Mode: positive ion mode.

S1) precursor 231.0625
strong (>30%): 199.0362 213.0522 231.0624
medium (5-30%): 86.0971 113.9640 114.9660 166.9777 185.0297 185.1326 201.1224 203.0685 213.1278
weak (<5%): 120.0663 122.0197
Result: Ion formula C11H12NaO4+; adduct and structure open. This ion alone may not settle the call. Confidence 0.98. tR 1.1 min.
Annotated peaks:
  m/z 199.0362 C10H8NaO3+ (CH4O lost)
  m/z 203.0685 C10H12NaO3+ (CO lost)
  m/z 213.0522 C11H10NaO3+ (H2O lost)
  m/z 231.0624 C11H12NaO4+ precursor

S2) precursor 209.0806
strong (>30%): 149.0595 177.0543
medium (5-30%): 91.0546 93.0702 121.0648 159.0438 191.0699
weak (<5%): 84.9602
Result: Ion formula C11H13O4+; adduct and structure open. Confidence 1.00. tR 1.2 min.
Annotated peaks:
  m/z 91.0546 C7H7+
  m/z 93.0702 C7H9+
  m/z 121.0648 C8H9O+ (C3H4O3 lost)
  m/z 149.0595 C9H9O2+ (C2H4O2 lost)
  m/z 159.0438 C10H7O2+ (CH6O2 lost)
  m/z 177.0543 C10H9O3+ (CH4O lost)
  m/z 191.0699 C11H11O3+ (H2O lost)

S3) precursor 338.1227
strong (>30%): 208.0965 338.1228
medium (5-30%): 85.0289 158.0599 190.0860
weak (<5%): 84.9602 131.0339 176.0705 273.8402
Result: Ion formula C16H20NO7+; adduct and structure open. Confidence 1.00. tR 1.2 min.
Annotated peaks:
  m/z 85.0289 C4H5O2+
  m/z 131.0339 C5H7O4+
  m/z 158.0599 C10H8NO+
  m/z 176.0705 C10H10NO2+
  m/z 190.0860 C11H12NO2+
  m/z 208.0965 C11H14NO3+
  m/z 338.1228 C16H20NO7+ precursor

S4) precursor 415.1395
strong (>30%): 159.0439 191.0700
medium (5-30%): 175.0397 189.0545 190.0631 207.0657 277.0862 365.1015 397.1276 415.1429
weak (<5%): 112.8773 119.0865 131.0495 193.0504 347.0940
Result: Ion formula C22H23O8+; adduct and structure open. Confidence 1.00. tR 1.2 min.
Annotated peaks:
  m/z 119.0865 C9H11+
  m/z 131.0495 C9H7O+
  m/z 159.0439 C10H7O2+
  m/z 175.0397 C10H7O3+
  m/z 189.0545 C11H9O3+
  m/z 190.0631 C11H10O3+•
  m/z 191.0700 C11H11O3+
  m/z 193.0504 C10H9O4+
  m/z 207.0657 C11H11O4+
  m/z 277.0862 C18H13O3+
  m/z 365.1015 C21H17O6+ (CH6O2 lost)
  m/z 397.1276 C22H21O7+ (H2O lost)
  m/z 415.1429 C22H23O8+ precursor

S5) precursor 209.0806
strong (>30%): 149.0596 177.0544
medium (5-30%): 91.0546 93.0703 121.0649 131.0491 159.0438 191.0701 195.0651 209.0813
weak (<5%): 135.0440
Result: Ion formula C11H13O4+; adduct and structure open. Confidence 1.00. tR 1.9 min.
Annotated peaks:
  m/z 91.0546 C7H7+
  m/z 93.0703 C7H9+
  m/z 121.0649 C8H9O+ (C3H4O3 lost)
  m/z 131.0491 C9H7O+ (C2H6O3 lost)
  m/z 135.0440 C8H7O2+ (C3H6O2 lost)
  m/z 149.0596 C9H9O2+ (C2H4O2 lost)
  m/z 159.0438 C10H7O2+ (CH6O2 lost)
  m/z 177.0544 C10H9O3+ (CH4O lost)
  m/z 191.0701 C11H11O3+ (H2O lost)
  m/z 195.0651 C10H11O4+ (CH2 lost)
  m/z 209.0813 C11H13O4+ precursor

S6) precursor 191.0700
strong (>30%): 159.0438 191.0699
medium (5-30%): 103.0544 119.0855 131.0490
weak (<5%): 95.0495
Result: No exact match. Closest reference: Sinapyl alcohol, COc1cc(C=CCO)cc(OC)c1O ([M+H-H2O]+ 193.0859), shifted by -2.0157 (-H2). That gives C11H11O3+. Treat the relationship as a lead only. tR 2.4 min.
Annotated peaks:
  m/z 95.0495 C6H7O+ (C5H4O2 lost)
  m/z 103.0544 C8H7+ (C3H4O3 lost)
  m/z 119.0855 C9H11+ (C2O3 lost)
  m/z 131.0490 C9H7O+ (C2H4O2 lost)
  m/z 159.0438 C10H7O2+ (CH4O lost)
  m/z 191.0699 C11H11O3+ precursor

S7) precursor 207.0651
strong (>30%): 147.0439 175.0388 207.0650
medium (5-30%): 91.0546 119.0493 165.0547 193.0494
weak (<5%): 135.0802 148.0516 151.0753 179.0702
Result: Ion formula C11H11O4+; adduct and structure open. Confidence 1.00. tR 2.6 min.
Annotated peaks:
  m/z 91.0546 C7H7+
  m/z 119.0493 C8H7O+ (C3H4O3 lost)
  m/z 135.0802 C9H11O+ (C2O3 lost)
  m/z 147.0439 C9H7O2+ (C2H4O2 lost)
  m/z 151.0753 C9H11O2+ (C2O2 lost)
  m/z 165.0547 C9H9O3+ (C2H2O lost)
  m/z 175.0388 C10H7O3+ (CH4O lost)
  m/z 179.0702 C10H11O3+ (CO lost)
  m/z 193.0494 C10H9O4+ (CH2 lost)
  m/z 207.0650 C11H11O4+ precursor

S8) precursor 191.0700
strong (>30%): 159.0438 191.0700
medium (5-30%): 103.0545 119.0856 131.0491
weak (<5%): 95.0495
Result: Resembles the [M+H-H2O]+ spectrum of Sinapyl alcohol (COc1cc(C=CCO)cc(OC)c1O, m/z 193.0859); the precursor differs by -H2. Ion formula C11H11O3+. The formula is firmer than the structure. tR 2.8 min.
Annotated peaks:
  m/z 95.0495 C6H7O+ (C5H4O2 lost)
  m/z 103.0545 C8H7+ (C3H4O3 lost)
  m/z 119.0856 C9H11+ (C2O3 lost)
  m/z 131.0491 C9H7O+ (C2H4O2 lost)
  m/z 159.0438 C10H7O2+ (CH4O lost)
  m/z 191.0700 C11H11O3+ precursor

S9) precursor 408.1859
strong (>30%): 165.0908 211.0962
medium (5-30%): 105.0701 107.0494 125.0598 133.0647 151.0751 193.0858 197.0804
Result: C17H30NO10+; most likely C17H26O10 as [M+NH4]+. No structure assigned. Class: Prenol lipids. Confidence 1.00. tR 3.2 min.
Possible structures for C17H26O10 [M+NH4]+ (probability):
  Mussaenoside, COC(=O)C1=COC(OC2OC(CO)C(O)C(O)C2O)C2C1CCC2(C)O: 13%
  COC(=O)C1COC(OC2OC(CO)C(O)C(O)C2O)C2C(CO)=CCC12: 9%
  something else: 78%
Annotated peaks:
  m/z 105.0701 C8H9+
  m/z 107.0494 C7H7O+
  m/z 125.0598 C7H9O2+
  m/z 133.0647 C9H9O+
  m/z 151.0751 C9H11O2+
  m/z 165.0908 C10H13O2+
  m/z 193.0858 C11H13O3+
  m/z 197.0804 C10H13O4+
  m/z 211.0962 C11H15O4+

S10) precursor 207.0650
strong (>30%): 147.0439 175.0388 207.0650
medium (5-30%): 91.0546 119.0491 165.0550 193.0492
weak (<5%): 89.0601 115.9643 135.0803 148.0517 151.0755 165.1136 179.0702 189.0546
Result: Ion formula C11H11O4+; adduct and structure open. Confidence 1.00. tR 3.6 min.
Annotated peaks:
  m/z 91.0546 C7H7+
  m/z 119.0491 C8H7O+ (C3H4O3 lost)
  m/z 135.0803 C9H11O+ (C2O3 lost)
  m/z 147.0439 C9H7O2+ (C2H4O2 lost)
  m/z 151.0755 C9H11O2+ (C2O2 lost)
  m/z 165.0550 C9H9O3+ (C2H2O lost)
  m/z 175.0388 C10H7O3+ (CH4O lost)
  m/z 179.0702 C10H11O3+ (CO lost)
  m/z 189.0546 C11H9O3+ (H2O lost)
  m/z 193.0492 C10H9O4+ (CH2 lost)
  m/z 207.0650 C11H11O4+ precursor

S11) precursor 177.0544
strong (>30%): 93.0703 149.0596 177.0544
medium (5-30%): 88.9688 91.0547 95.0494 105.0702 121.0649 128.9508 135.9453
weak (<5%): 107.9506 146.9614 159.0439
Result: Ion formula C10H9O3+; adduct and structure open. Class: Benzofurans. Confidence 1.00. tR 3.6 min.
Annotated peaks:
  m/z 91.0547 C7H7+ (C3H2O3 lost)
  m/z 93.0703 C7H9+ (C3O3 lost)
  m/z 95.0494 C6H7O+ (C4H2O2 lost)
  m/z 105.0702 C8H9+ (C2O3 lost)
  m/z 121.0649 C8H9O+ (C2O2 lost)
  m/z 149.0596 C9H9O2+ (CO lost)
  m/z 159.0439 C10H7O2+ (H2O lost)
  m/z 177.0544 C10H9O3+ precursor

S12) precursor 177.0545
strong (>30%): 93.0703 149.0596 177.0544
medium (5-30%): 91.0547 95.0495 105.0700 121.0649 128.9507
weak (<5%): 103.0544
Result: Ion formula C10H9O3+; adduct and structure open. Class: Benzofurans. Confidence 1.00. tR 4.5 min.
Annotated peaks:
  m/z 91.0547 C7H7+ (C3H2O3 lost)
  m/z 93.0703 C7H9+ (C3O3 lost)
  m/z 95.0495 C6H7O+ (C4H2O2 lost)
  m/z 103.0544 C8H7+ (C2H2O3 lost)
  m/z 105.0700 C8H9+ (C2O3 lost)
  m/z 121.0649 C8H9O+ (C2O2 lost)
  m/z 149.0596 C9H9O2+ (CO lost)
  m/z 177.0544 C10H9O3+ precursor

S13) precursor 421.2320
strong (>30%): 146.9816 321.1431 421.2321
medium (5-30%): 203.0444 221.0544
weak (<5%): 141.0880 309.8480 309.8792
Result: C18H39NaO7P+; most likely C18H39O7P as [M+Na]+. No structure assigned. Class: Organic phosphoric acids and derivatives. Confidence 1.00. tR 6.4 min.
Possible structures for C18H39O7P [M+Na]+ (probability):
  Tri(butoxyethyl)phosphate, CCCCOCCOP(=O)(OCCOCCCC)OCCOCCCC: 17%
  something else: 83%
Annotated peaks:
  m/z 141.0880 C6H14NaO2+
  m/z 146.9816 C2H5NaO4P+
  m/z 203.0444 C6H13NaO4P+
  m/z 221.0544 C6H15NaO5P+
  m/z 321.1431 C12H27NaO6P+
  m/z 421.2321 C18H39NaO7P+ precursor

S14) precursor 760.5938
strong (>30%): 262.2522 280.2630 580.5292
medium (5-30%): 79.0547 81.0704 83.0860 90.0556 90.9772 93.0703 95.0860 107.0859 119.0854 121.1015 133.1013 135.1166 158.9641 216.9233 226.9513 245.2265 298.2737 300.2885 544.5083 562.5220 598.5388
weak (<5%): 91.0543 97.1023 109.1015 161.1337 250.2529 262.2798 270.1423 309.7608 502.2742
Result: C42H82NO10+; most likely C42H81NO10 as [M+H]+. No structure assigned. Class: Sphingolipids. Confidence 0.97. tR 10.7 min.
Annotated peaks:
  m/z 79.0547 C6H7+
  m/z 81.0704 C6H9+
  m/z 83.0860 C6H11+
  m/z 90.0556 C3H8NO2+
  m/z 91.0543 C7H7+
  m/z 93.0703 C7H9+
  m/z 95.0860 C7H11+
  m/z 97.1023 C7H13+
  m/z 107.0859 C8H11+
  m/z 109.1015 C8H13+
  m/z 119.0854 C9H11+
  m/z 121.1015 C9H13+
  m/z 133.1013 C10H13+
  m/z 135.1166 C10H15+
  m/z 161.1337 C12H17+
  m/z 245.2265 C18H29+
  m/z 250.2529 C17H32N+
  m/z 280.2630 C18H34NO+
  m/z 298.2737 C18H36NO2+
  m/z 562.5220 C36H68NO3+
  m/z 580.5292 C36H70NO4+

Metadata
Source: Stachytarpheta cayennensis
Instrument: Q Exactive
Preparation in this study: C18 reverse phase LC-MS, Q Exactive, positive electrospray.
Material: plant
Method: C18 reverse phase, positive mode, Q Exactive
Latitude and longitude as deposited: 21.59 N, 157.96 W
Extract: methanol-water (4:1)
Title: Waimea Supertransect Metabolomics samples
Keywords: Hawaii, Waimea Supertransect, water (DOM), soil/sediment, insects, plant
